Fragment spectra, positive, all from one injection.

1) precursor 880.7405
s above 50% of base peak: 880.7379 [C56H98NO6+ (precursor)]
w below 15%: 263.2378 [C18H31O+], 337.2729 [C21H37O3+], 519.4397 [C33H59O4+], 533.4554 [C34H61O4+], 551.5024 [C35H67O4+], 559.4719 [C36H63O4+], 561.4885 [C36H65O4+], 571.4697, 573.4855 [C37H65O4+], 575.5009, 583.4692, 597.4874 [C39H65O4+], 599.5004, 601.5217 [C39H69O4+], 607.5294 [C38H71O5+], 623.4998, 649.5123, 651.5355 [C43H71O4+], 798.6633 [C50H88NO6+ (loss of C6H10)], 851.7094 [C55H95O6+ (loss of CH3N)], 863.7132 [C56H95O6+ (loss of NH3)]
Interpretation: Lipid: TG 53:7 (C56H94O6, [M+NH4]+). tR 588 s.

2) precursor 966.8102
s above 50% of base peak: 966.7993
m 15-50%: 603.5325, 949.7793 [C59H106NaO7+ (loss of NH3)]
w below 15%: 217.0190, 575.5036, 599.5070 [C39H67O4+], 601.5185, 602.5237, 604.5394, 605.5455 [C37H74NaO4+], 619.5276, 639.5044, 651.5356 [C41H72NaO4+], 665.5098 [C41H70NaO5+], 667.5276 [C41H72NaO5+], 669.5413 [C41H74NaO5+], 772.6465, 878.7338, 925.7797 [C57H106NaO7+ (loss of C2H3N)], 931.7510, 931.7806, 963.7239
Interpretation: Composition C59H109NNaO7+; not identified further. Another ion of the same compound would help confirm this. tR 589 s.

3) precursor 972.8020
s above 50% of base peak: 972.7992 [C63H106NO6+ (precursor)]
m 15-50%: 625.5192 [C41H69O4+]
w below 15%: 203.1783, 287.2302, 313.2617, 339.2946 [C24H37N+•], 589.4960 [C41H65O2+], 601.5143, 623.4934 [C40H65NO4+•], 623.5124, 625.5606, 627.5314, 629.5280 [C44H69O2+], 649.5070, 651.5336 [C43H71O4+], 653.5493 [C43H73O4+], 673.5219 [C45H69O4+], 675.5356 [C45H71O4+], 699.5277, 904.7528 [C62H98NO3+ (loss of CH8O3)], 955.7764 [C63H103O6+ (loss of NH3)]
Interpretation: Composition C63H106NO6+; not identified further. tR 612 s.

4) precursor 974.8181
s above 50% of base peak: 974.8156 [C63H108NO6+ (precursor)]
m 15-50%: 627.5329 [C41H71O4+]
w below 15%: 165.0917 [C10H13O2+], 295.2425 [C22H31+], 315.2694 [C22H35O+], 339.2905 [C21H39O3+], 429.3744 [C29H49O2+], 468.3813, 528.4434, 546.4514 [C34H60NO4+], 601.5181 [C39H69O4+], 625.5186 [C41H69O4+], 629.5479 [C41H73O4+], 649.5157, 651.5316, 653.5491 [C43H73O4+], 675.5364 [C45H71O4+], 677.5431, 701.5460, 933.7905 [C61H105O6+ (loss of C2H3N)], 957.7954 [C63H105O6+ (loss of NH3)], 971.7956
Interpretation: Composition C63H108NO6+; not identified further. tR 622 s.

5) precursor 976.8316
s above 50% of base peak: 976.8303 [C63H110NO6+ (precursor)]
m 15-50%: 603.5347 [C39H71O4+], 653.5427 [C42H71NO4+•], 655.5640 [C43H75O4+]
w below 15%: 265.2519 [C18H33O+], 297.2559, 315.2661, 339.2906 [C21H39O3+], 601.5178 [C39H69O4+], 605.5360 [C38H71NO4+•], 625.5269, 627.5334 [C41H71O4+], 629.5419 [C40H71NO4+•], 631.5663 [C41H75O4+], 649.5161, 651.5321 [C43H71O4+], 675.5342 [C45H71O4+], 677.5615 [C41H75NO6+•], 679.5586 [C44H73NO4+•], 935.7994 [C60H105NO6+•], 959.8089 [C63H107O6+ (loss of NH3)], 959.8481
Interpretation: Composition C63H110NO6+; not identified further. Likely class: Glycerolipids. tR 635 s.

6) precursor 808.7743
s above 50% of base peak: 509.4925 [C33H65O3+], 535.5085 [C35H67O3+], 563.5403 [C37H71O3+], 808.7652
m 15-50%: 537.5222 [C35H69O3+], 549.4888, 791.7510
w below 15%: 184.0731, 521.4555, 523.4682, 551.4957, 565.5563, 591.5731
Interpretation: Level 3: C51H98O5 | [M+NH4]+ | TG O-48:1 or isomer. tR 644 s.

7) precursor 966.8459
s above 50% of base peak: 966.8447 [C62H112NO6+ (precursor)]
m 15-50%: 605.5494 [C39H73O4+], 619.5636 [C40H75O4+], 653.5485 [C43H73O4+]
w below 15%: 313.2570, 315.2697 [C22H35O+], 339.2938 [C24H37N+•], 341.3038 [C21H41O3+], 599.5006, 603.5357 [C39H71O4+], 617.5512 [C40H73O4+], 631.5590, 639.5340 [C42H71O4+], 645.5795 [C42H77O4+], 651.5310, 655.5632, 657.5768, 667.5656 [C44H75O4+], 669.5832 [C44H77O4+], 884.7787, 937.8179, 949.8196 [C62H109O6+ (loss of NH3)]
Interpretation: triacylglycerol; TG 59:6; C62H108O6; [M+NH4]+. tR 645 s.

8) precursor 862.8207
s above 50% of base peak: 563.5380 [C37H71O3+], 565.5534 [C37H73O3+], 589.5537 [C39H73O3+], 862.8149 [C55H108NO5+ (precursor)]
m 15-50%: 561.5214, 575.5022, 603.5317, 845.7924 [C55H105O5+ (loss of NH3)]
w below 15%: 577.5167 [C37H69O4+]
Interpretation: Level 4: C55H104O5 | [M+NH4]+. tR 659 s.

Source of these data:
Study organism: Homo sapiens/Rattus norvegicus
Method: QTOF positive mode
Data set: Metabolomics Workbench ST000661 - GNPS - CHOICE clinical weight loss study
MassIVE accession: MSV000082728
